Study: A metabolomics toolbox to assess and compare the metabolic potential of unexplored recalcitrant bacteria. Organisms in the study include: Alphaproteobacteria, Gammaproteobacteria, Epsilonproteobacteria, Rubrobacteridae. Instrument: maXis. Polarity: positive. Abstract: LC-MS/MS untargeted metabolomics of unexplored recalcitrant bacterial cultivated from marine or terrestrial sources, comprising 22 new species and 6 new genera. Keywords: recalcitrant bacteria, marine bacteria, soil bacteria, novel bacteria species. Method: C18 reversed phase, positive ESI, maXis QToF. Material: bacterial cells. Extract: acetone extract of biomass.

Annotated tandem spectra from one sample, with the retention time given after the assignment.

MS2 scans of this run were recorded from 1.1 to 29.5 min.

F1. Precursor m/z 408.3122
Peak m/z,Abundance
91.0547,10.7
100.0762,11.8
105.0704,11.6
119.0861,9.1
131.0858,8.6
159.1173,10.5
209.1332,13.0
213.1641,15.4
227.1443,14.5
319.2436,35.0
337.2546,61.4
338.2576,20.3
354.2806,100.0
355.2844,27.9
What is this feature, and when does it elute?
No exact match. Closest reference: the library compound, CC(CCC(=O)OCCN)C1CCC2C3C(O)CC4CC(O)CCC4(C)C3CC(O)C12C ([M+H]+ 452.3370), shifted by -44.0262 (-C2H4O). That gives C24H41NO4 ([M+H]+). The scaffold is a hypothesis. tR 12.3 min.
Peak formulas, by exact mass: 354.2806 C24H36NO+ (loss of 3 H2O); 337.2546 C24H33O+ (loss of H9NO3); 319.2436 C24H31+ (loss of H11NO4); 213.1641 C16H21+ (loss of C8H21NO4); 209.1332 C16H17+ (loss of C8H25NO4); 159.1173 C12H15+; 131.0858 C10H11+; 119.0861 C9H11+; 105.0704 C8H9+; 100.0762 C5H10NO+

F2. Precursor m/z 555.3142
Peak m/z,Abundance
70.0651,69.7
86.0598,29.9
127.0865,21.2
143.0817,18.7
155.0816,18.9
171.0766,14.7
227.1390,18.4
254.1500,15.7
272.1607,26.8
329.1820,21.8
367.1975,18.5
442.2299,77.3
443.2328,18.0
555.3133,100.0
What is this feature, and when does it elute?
Ion C25H43N6O8+, likely [M+H]+ of C25H42N6O8; structure open. tR 7.0 min.
Peak formulas, by exact mass: 555.3133 C25H43N6O8+ precursor; 442.2299 C19H32N5O7+ (loss of C6H11NO); 367.1975 C17H27N4O5+ (loss of C8H16N2O3); 329.1820 C14H25N4O5+; 272.1607 C12H22N3O4+; 254.1500 C12H20N3O3+; 227.1390 C11H19N2O3+; 171.0766 C7H11N2O3+; 155.0816 C7H11N2O2+; 143.0817 C6H11N2O2+; 127.0865 C6H11N2O+; 86.0598 C4H8NO+; 70.0651 C4H8N+

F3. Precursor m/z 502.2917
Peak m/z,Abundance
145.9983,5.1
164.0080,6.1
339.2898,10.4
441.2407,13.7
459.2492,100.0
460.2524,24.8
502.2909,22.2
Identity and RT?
Lipid LPE 18:1 (C23H46NO7P, [M+Na]+), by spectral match. tR 17.4 min.
Peak formulas, by exact mass: 502.2909 C23H46NNaO7P+ precursor; 459.2492 C21H41NaO7P+ (loss of C2H5N); 441.2407 C21H39NaO6P+ (loss of C2H7NO); 339.2898 C21H39O3+ (loss of C2H7NNaO4P); 164.0080 C2H8NNaO4P+; 145.9983 C2H6NNaO3P+

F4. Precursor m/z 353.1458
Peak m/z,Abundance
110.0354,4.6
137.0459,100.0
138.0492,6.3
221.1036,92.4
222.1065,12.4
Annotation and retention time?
Ion C15H21N4O6+, likely [M+H]+ of C15H20N4O6; structure open. Class: Purine nucleosides. tR 6.6 min.
Peak formulas, by exact mass: 221.1036 C10H13N4O2+ (loss of C5H8O4); 137.0459 C5H5N4O+; 110.0354 C4H4N3O+

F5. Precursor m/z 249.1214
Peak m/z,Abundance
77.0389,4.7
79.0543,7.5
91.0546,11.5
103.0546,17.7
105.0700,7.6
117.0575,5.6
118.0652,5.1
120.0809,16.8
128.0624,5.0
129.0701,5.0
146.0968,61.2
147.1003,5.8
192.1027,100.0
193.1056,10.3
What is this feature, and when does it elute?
Ion C11H18N2NaO3+, likely [M+Na]+ of C11H18N2O3; structure open. Another ion of the same compound would help confirm this. tR 6.9 min.
Peak formulas, by exact mass: 192.1027 C11H14NO2+ (loss of H4NNaO); 146.0968 C10H12N+ (loss of CH6NNaO3); 129.0701 C10H9+ (loss of CH9N2NaO3); 120.0809 C8H10N+ (loss of C3H8NNaO3); 118.0652 C8H8N+ (loss of C3H10NNaO3); 105.0700 C8H9+ (loss of C3H9N2NaO3); 103.0546 C8H7+ (loss of C3H11N2NaO3); 91.0546 C7H7+ (loss of C4H11N2NaO3); 79.0543 C6H7+ (loss of C5H11N2NaO3); 77.0389 C6H5+ (loss of C5H13N2NaO3)

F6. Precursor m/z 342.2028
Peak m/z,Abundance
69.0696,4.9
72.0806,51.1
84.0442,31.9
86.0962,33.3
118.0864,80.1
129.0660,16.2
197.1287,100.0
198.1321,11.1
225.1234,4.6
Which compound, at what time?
The ion is C16H28N3O5+. tR 8.2 min.
Peak formulas, by exact mass: 225.1234 C11H17N2O3+ (loss of C5H11NO2); 197.1287 C10H17N2O2+ (loss of C6H11NO3); 129.0660 C5H9N2O2+; 118.0864 C5H12NO2+; 86.0962 C5H12N+; 84.0442 C4H6NO+; 72.0806 C4H10N+; 69.0696 C5H9+
Candidates, with the chance of each: Glu-Ile-Val, CCC(C)C(NC(=O)C(N)CCC(=O)O)C(=O)NC(C(=O)O)C(C)C as [M+H-H2O]+ (0.11); CCC(C)C(NC(=O)C1CCC(=O)N1)C(=O)NC(C(=O)O)C(C)C as [M+H]+ (in silico) (0.09); not listed (0.80)

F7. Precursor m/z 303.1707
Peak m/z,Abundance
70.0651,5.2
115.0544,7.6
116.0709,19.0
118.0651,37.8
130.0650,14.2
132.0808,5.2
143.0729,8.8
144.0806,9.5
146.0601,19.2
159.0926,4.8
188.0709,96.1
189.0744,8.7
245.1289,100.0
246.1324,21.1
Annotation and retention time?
Ion C17H23N2O3+, likely [M+H]+ of C17H22N2O3; structure open. Class: Carboxylic acids and derivatives. tR 8.0 min.
Peak formulas, by exact mass: 245.1289 C14H17N2O2+ (loss of C3H6O); 188.0709 C11H10NO2+ (loss of C6H13NO); 159.0926 C10H11N2+ (loss of C7H12O3); 146.0601 C9H8NO+ (loss of C8H15NO2); 144.0806 C10H10N+ (loss of C7H13NO3); 132.0808 C9H10N+ (loss of C8H13NO3); 130.0650 C9H8N+ (loss of C8H15NO3); 118.0651 C8H8N+ (loss of C9H15NO3); 116.0709 C5H10NO2+ (loss of C12H13NO); 115.0544 C9H7+ (loss of C8H16N2O3); 70.0651 C4H8N+

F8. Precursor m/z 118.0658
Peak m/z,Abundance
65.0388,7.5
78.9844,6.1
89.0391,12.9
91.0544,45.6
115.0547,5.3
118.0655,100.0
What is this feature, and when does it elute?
The ion is C8H8N+. tR 5.8 min.
Peak formulas, by exact mass: 118.0655 C8H8N+ precursor; 91.0544 C7H7+ (loss of HCN); 89.0391 C7H5+ (loss of CH3N); 65.0388 C5H5+ (loss of C3H3N)

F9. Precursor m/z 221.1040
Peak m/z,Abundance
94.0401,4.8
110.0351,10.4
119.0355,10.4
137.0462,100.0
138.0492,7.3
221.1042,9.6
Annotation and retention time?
Ion C10H13N4O2+, likely [M+H]+ of C10H12N4O2; structure open. tR 6.3 min.
Peak formulas, by exact mass: 221.1042 C10H13N4O2+ precursor; 137.0462 C5H5N4O+ (loss of C5H8O); 119.0355 C5H3N4+ (loss of C5H10O2); 110.0351 C4H4N3O+ (loss of C6H9NO); 94.0401 C4H4N3+ (loss of C6H9NO2)
Candidates for C10H12N4O2 [M+H]+, with the chance of each: 2-(6-oxo-1H-purin-9-yl)pentanal, CCCC(C=O)n1cnc2c(=O)[nH]cnc21 (0.28); 9-[(E)-4-hydroxy-3-methylbut-2-enyl]-1H-purin-6-one, CC(=CCn1cnc2c(=O)[nH]cnc21)CO (0.13); 2-(6-oxo-1H-purin-7-yl)pentanal, CCCC(C=O)n1cnc2nc[nH]c(=O)c21 (0.09); 9-(4-oxopentan-2-yl)-1H-purin-6-one, CC(=O)CC(C)n1cnc2c(=O)[nH]cnc21 (0.07); 7-(4-oxopentan-2-yl)-1H-purin-6-one, CC(=O)CC(C)n1cnc2nc[nH]c(=O)c21 (0.05); not listed (0.38)

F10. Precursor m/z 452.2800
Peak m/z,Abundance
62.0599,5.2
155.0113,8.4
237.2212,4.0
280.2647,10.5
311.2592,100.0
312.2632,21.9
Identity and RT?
[M+H]+ of LPE 16:1, C21H42NO7P (rule-based lipid annotation). tR 15.6 min.
Peak formulas, by exact mass: 311.2592 C19H35O3+ (loss of C2H8NO4P); 280.2647 C18H34NO+ (loss of C3H9O6P); 237.2212 C16H29O+; 155.0113 C3H8O5P+; 62.0599 C2H8NO+

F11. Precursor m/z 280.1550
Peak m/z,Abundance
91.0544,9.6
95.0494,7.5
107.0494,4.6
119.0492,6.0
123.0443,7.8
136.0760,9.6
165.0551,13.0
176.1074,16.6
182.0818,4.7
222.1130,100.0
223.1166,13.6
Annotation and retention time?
The ion is C15H22NO4+. tR 5.9 min.
Peak formulas, by exact mass: 222.1130 C12H16NO3+ (loss of C3H6O); 182.0818 C9H12NO3+ (loss of C6H10O); 176.1074 C11H14NO+ (loss of C4H8O3); 165.0551 C9H9O3+ (loss of C6H13NO); 136.0760 C8H10NO+ (loss of C7H12O3); 123.0443 C7H7O2+ (loss of C8H15NO2); 119.0492 C8H7O+ (loss of C7H15NO3); 107.0494 C7H7O+ (loss of C8H15NO3); 95.0494 C6H7O+ (loss of C9H15NO3); 91.0544 C7H7+ (loss of C8H15NO4)

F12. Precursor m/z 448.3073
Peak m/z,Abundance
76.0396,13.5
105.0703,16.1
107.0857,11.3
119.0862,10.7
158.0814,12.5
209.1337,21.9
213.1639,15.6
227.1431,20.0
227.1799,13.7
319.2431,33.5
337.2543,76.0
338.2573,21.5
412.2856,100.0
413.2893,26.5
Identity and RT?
glycocholic acid, C26H43NO6, [M+H-H2O]+, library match (level 2). SMILES C1CC2C3C(O)CC4CC(O)CCC4(C)C3CC(O)C2(C)C1C(C)CCC(=O)NCC(=O)O. tR 12.1 min.
Peak formulas, by exact mass: 412.2856 C26H38NO3+ (loss of 2 H2O); 337.2543 C24H33O+ (loss of C2H9NO4); 319.2431 C24H31+ (loss of C2H11NO5); 227.1799 C17H23+; 227.1431 C16H19O+; 213.1639 C16H21+; 209.1337 C16H17+; 158.0814 C7H12NO3+; 119.0862 C9H11+; 107.0857 C8H11+; 105.0703 C8H9+; 76.0396 C2H6NO2+

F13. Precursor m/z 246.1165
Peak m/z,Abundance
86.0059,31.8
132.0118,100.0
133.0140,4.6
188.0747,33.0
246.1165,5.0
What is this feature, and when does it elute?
Ion C11H20NO3S+, likely [M+H]+ of C11H19NO3S; structure open. tR 6.2 min.
Peak formulas, by exact mass: 246.1165 C11H20NO3S+ precursor; 188.0747 C8H14NO2S+ (loss of C3H6O); 132.0118 C4H6NO2S+ (loss of C7H14O); 86.0059 C3H4NS+ (loss of C8H16O3)

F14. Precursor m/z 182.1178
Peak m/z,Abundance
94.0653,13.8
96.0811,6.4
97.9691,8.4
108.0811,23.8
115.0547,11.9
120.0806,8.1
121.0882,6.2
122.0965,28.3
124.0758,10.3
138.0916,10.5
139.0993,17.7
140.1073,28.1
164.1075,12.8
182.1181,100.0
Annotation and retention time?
Ion C10H16NO2+, likely [M+H]+ of C10H15NO2; structure open. tR 8.0 min.
Peak formulas, by exact mass: 182.1181 C10H16NO2+ precursor; 164.1075 C10H14NO+ (loss of H2O); 140.1073 C8H14NO+ (loss of C2H2O); 138.0916 C8H12NO+ (loss of C2H4O); 124.0758 C7H10NO+ (loss of C3H6O); 122.0965 C8H12N+ (loss of C2H4O2); 121.0882 C8H11N+•; 120.0806 C8H10N+ (loss of C2H6O2); 115.0547 C9H7+ (loss of CH9NO2); 108.0811 C7H10N+ (loss of C3H6O2); 96.0811 C6H10N+ (loss of C4H6O2); 94.0653 C6H8N+ (loss of C4H8O2)

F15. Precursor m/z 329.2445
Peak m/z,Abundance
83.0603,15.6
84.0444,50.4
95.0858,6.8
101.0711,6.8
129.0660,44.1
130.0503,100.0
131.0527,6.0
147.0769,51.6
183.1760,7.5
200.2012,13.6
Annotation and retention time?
C17H32N2O4, [M+H]+, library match (level 2). SMILES CCCCCCCCCCCC(=O)NC(CCC(N)=O)C(=O)O The spectrum does not place double bonds or branches. tR 13.7 min.
Peak formulas, by exact mass: 200.2012 C12H26NO+ (loss of C5H7NO3); 147.0769 C5H11N2O3+ (loss of C12H22O); 130.0503 C5H8NO3+ (loss of C12H25NO); 129.0660 C5H9N2O2+; 101.0711 C4H9N2O+; 95.0858 C7H11+; 84.0444 C4H6NO+; 83.0603 C4H7N2+

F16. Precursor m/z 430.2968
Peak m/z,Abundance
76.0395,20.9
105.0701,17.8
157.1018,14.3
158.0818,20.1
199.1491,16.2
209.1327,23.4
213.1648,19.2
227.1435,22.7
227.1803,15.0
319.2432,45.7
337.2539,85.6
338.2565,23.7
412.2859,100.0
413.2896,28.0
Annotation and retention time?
The ion is C26H40NO4+. tR 12.0 min.
Peak formulas, by exact mass: 412.2859 C26H38NO3+ (loss of H2O); 337.2539 C24H33O+ (loss of C2H7NO3); 319.2432 C24H31+ (loss of C2H9NO4); 227.1803 C17H23+; 227.1435 C16H19O+; 213.1648 C16H21+; 209.1327 C16H17+; 199.1491 C15H19+; 158.0818 C7H12NO3+; 157.1018 C12H13+; 105.0701 C8H9+; 76.0395 C2H6NO2+

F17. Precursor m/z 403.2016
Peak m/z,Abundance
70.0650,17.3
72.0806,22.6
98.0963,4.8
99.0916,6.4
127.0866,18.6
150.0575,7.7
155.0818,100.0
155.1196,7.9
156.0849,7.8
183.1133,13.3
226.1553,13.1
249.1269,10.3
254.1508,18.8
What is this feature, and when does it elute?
Ion C17H31N4O5S+, likely [M+H]+ of C17H30N4O5S; structure open. tR 6.7 min.
Peak formulas, by exact mass: 254.1508 C12H20N3O3+ (loss of C5H11NO2S); 249.1269 C10H21N2O3S+ (loss of C7H10N2O2); 226.1553 C11H20N3O2+ (loss of C6H11NO3S); 183.1133 C9H15N2O2+; 155.0818 C7H11N2O2+; 127.0866 C6H11N2O+; 99.0916 C5H11N2+; 98.0963 C6H12N+; 72.0806 C4H10N+; 70.0650 C4H8N+
Candidates for C17H30N4O5S [M+H]+, with the chance of each: CSCCC(NC(=O)C(NC(=O)C1CCCN1C(=O)CN)C(C)C)C(=O)O (in silico) (0.20); not listed (0.80)

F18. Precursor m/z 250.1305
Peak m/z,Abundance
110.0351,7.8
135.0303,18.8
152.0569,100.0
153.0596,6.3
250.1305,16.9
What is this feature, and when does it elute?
Ion C11H16N5O2+, likely [M+H]+ of C11H15N5O2; structure open. Class: Imidazopyrimidines. tR 6.6 min.
Peak formulas, by exact mass: 250.1305 C11H16N5O2+ precursor; 152.0569 C5H6N5O+ (loss of C6H10O); 135.0303 C5H3N4O+ (loss of C6H13NO); 110.0351 C4H4N3O+ (loss of C7H12N2O)

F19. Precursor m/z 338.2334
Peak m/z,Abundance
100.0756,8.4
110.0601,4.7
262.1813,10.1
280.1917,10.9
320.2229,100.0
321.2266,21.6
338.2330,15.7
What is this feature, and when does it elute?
The ion is C19H32NO4+. tR 15.7 min.
Peak formulas, by exact mass: 338.2330 C19H32NO4+ precursor; 320.2229 C19H30NO3+ (loss of H2O); 280.1917 C16H26NO3+ (loss of C3H6O); 262.1813 C16H24NO2+ (loss of C3H8O2); 110.0601 C6H8NO+; 100.0756 C5H10NO+

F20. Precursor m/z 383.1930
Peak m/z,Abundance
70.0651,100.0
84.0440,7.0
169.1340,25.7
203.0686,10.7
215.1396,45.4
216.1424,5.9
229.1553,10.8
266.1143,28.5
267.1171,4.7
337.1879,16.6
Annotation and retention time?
Ion C17H27N4O6+, likely [M+H]+ of C17H26N4O6; structure open. Class: Polypeptides. tR 6.9 min.
Peak formulas, by exact mass: 337.1879 C16H25N4O4+ (loss of CH2O2); 266.1143 C12H16N3O4+ (loss of C5H11NO2); 229.1553 C11H21N2O3+ (loss of C6H6N2O3); 215.1396 C10H19N2O3+ (loss of C7H8N2O3); 203.0686 C10H9N3O2+•; 169.1340 C9H17N2O+; 84.0440 C4H6NO+; 70.0651 C4H8N+
Candidates for C17H26N4O6 [M+H]+, with the chance of each: CC(C)C(NC(=O)C1CCCN1C(=O)CNC(=O)C1CCC(=O)N1)C(=O)O (in silico) (0.20); not listed (0.80)

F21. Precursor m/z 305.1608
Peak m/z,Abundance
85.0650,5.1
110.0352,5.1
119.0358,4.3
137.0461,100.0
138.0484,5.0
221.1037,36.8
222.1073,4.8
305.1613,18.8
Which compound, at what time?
Ion C15H21N4O3+, likely [M+H]+ of C15H20N4O3; structure open. tR 8.5 min.
Peak formulas, by exact mass: 305.1613 C15H21N4O3+ precursor; 221.1037 C10H13N4O2+ (loss of C5H8O); 137.0461 C5H5N4O+ (loss of C10H16O2); 119.0358 C5H3N4+ (loss of C10H18O3); 110.0352 C4H4N3O+ (loss of C11H17NO2); 85.0650 C5H9O+

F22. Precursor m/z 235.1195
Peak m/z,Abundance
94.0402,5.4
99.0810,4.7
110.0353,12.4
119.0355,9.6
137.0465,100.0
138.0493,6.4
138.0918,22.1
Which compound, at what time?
The ion is C11H15N4O2+. tR 7.0 min.
Peak formulas, by exact mass: 138.0918 C8H12NO+ (loss of C3H3N3O); 137.0465 C5H5N4O+ (loss of C6H10O); 119.0355 C5H3N4+ (loss of C6H12O2); 110.0353 C4H4N3O+ (loss of C7H11NO); 99.0810 C6H11O+ (loss of C5H4N4O); 94.0402 C4H4N3+ (loss of C7H11NO2)

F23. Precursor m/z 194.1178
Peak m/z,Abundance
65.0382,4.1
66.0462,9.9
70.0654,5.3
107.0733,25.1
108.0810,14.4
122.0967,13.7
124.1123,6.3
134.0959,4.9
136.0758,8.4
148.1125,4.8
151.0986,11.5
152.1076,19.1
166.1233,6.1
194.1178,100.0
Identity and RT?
The ion is C11H16NO2+. tR 6.1 min.
Peak formulas, by exact mass: 194.1178 C11H16NO2+ precursor; 166.1233 C10H16NO+ (loss of CO); 152.1076 C9H14NO+ (loss of C2H2O); 151.0986 C9H13NO+•; 148.1125 C10H14N+ (loss of CH2O2); 136.0758 C8H10NO+ (loss of C3H6O); 134.0959 C9H12N+ (loss of C2H4O2); 124.1123 C8H14N+ (loss of C3H2O2); 122.0967 C8H12N+ (loss of C3H4O2); 108.0810 C7H10N+ (loss of C4H6O2); 107.0733 C7H9N+•; 70.0654 C4H8N+ (loss of C7H8O2); 65.0382 C5H5+ (loss of C6H11NO2)
Candidates for C11H15NO2 [M+H]+, with the chance of each: CC(=O)C1=C(C)NC(C)=C(C(C)=O)C1 (0.20); 2-acetyl-3-pyrrolidin-1-ylcyclopent-2-en-1-one, CC(=O)C1=C(N2CCCC2)CCC1=O (0.08); not listed (0.72)

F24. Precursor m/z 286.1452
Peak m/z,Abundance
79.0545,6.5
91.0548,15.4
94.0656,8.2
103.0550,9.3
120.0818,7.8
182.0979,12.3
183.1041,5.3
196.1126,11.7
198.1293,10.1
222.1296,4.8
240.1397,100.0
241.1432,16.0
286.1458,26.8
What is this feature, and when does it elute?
Ion C17H20NO3+, likely [M+H]+ of C17H19NO3; structure open. tR 12.4 min.
Peak formulas, by exact mass: 286.1458 C17H20NO3+ precursor; 240.1397 C16H18NO+ (loss of CH2O2); 198.1293 C14H16N+ (loss of C3H4O3); 196.1126 C14H14N+ (loss of C3H6O3); 182.0979 C13H12N+ (loss of C4H8O3); 120.0818 C8H10N+ (loss of C9H10O3); 103.0550 C8H7+ (loss of C9H13NO3); 94.0656 C6H8N+ (loss of C11H12O3); 91.0548 C7H7+ (loss of C10H13NO3); 79.0545 C6H7+

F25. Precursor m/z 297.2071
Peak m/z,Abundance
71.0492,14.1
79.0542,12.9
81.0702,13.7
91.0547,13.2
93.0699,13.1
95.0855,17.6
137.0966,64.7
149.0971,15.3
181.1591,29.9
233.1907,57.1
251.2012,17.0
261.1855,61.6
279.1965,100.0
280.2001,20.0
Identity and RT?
The ion is C17H29O4+. tR 13.6 min.
Peak formulas, by exact mass: 279.1965 C17H27O3+ (loss of H2O); 261.1855 C17H25O2+ (loss of 2 H2O); 251.2012 C16H27O2+ (loss of CH2O2); 233.1907 C16H25O+ (loss of CH2O2 + H2O); 181.1591 C12H21O+ (loss of C5H8O3); 149.0971 C10H13O+ (loss of C7H16O3); 137.0966 C9H13O+ (loss of C8H16O3); 95.0855 C7H11+; 93.0699 C7H9+; 91.0547 C7H7+; 81.0702 C6H9+; 79.0542 C6H7+; 71.0492 C4H7O+

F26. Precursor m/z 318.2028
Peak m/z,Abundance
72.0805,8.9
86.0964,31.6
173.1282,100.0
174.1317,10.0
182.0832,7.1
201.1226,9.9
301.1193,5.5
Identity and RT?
Ion C14H28N3O5+, likely [M+H]+ of C14H27N3O5; structure open. Class: Carboxylic acids and derivatives. tR 6.8 min.
Peak formulas, by exact mass: 173.1282 C8H17N2O2+ (loss of C6H11NO3); 86.0964 C5H12N+; 72.0805 C4H10N+
Candidates for C14H27N3O5 [M+H]+, with the chance of each: Ser-Ile-Val, CCC(C)C(NC(=O)C(N)CO)C(=O)NC(C(=O)O)C(C)C (0.35); Ser-Leu-Val, CC(C)CC(NC(=O)C(N)CO)C(=O)NC(C(=O)O)C(C)C (0.11); not listed (0.54)

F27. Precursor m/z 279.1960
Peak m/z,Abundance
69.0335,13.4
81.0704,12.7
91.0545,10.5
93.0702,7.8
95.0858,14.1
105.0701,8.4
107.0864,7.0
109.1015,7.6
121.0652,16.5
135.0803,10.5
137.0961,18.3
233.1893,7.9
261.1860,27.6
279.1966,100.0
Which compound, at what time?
The ion is C17H27O3+. tR 14.0 min.
Peak formulas, by exact mass: 279.1966 C17H27O3+ precursor; 261.1860 C17H25O2+ (loss of H2O); 233.1893 C16H25O+ (loss of CH2O2); 137.0961 C9H13O+ (loss of C8H14O2); 135.0803 C9H11O+ (loss of C8H16O2); 121.0652 C8H9O+ (loss of C9H18O2); 109.1015 C8H13+ (loss of C9H14O3); 107.0864 C8H11+ (loss of C9H16O3); 105.0701 C8H9+ (loss of C9H18O3); 95.0858 C7H11+ (loss of C10H16O3); 93.0702 C7H9+ (loss of C10H18O3); 91.0545 C7H7+ (loss of C10H20O3); 81.0704 C6H9+ (loss of C11H18O3); 69.0335 C4H5O+
